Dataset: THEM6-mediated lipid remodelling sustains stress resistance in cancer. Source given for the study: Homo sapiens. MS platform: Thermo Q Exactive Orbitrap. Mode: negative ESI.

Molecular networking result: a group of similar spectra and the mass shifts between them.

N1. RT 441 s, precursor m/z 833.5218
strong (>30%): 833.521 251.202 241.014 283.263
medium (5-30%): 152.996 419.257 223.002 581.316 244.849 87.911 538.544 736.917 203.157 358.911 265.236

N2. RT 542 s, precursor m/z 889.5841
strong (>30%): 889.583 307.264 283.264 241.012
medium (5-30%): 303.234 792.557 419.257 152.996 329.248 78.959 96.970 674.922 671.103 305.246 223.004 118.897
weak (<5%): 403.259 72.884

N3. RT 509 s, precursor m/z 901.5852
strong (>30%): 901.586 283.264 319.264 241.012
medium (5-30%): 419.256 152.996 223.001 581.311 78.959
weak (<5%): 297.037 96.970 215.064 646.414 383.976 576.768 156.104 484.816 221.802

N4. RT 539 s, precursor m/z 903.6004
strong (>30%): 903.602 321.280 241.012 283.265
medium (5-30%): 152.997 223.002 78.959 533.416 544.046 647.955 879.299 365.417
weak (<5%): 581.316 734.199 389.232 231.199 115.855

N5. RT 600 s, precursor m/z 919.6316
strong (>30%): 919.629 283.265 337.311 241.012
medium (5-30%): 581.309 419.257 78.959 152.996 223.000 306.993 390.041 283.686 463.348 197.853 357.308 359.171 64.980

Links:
N3 to N5: +18.046, +CH6
N3 to N4: +2.015, +H2
N1 to N3: +68.063, +C5H8
N2 to N3: +12.001, +C

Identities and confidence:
N3: phosphatidylinositol; PI 18:0_21:3; C48H87O13P; [M-H]-.
N5: Level 3: PI 18:0_22:1 | C49H93O13P | [M-H]-.
N4: [M-H]- of PI 18:0_21:2, C48H89O13P (rule-based lipid annotation).
N1: C43H78O13P-; most likely C43H79O13P as [M-H]-. No structure assigned. Likely class: Glycerophospholipids. Confidence 0.95.
N2: Level 3: PI 18:0_20:2 | C47H87O13P | [M-H]-.
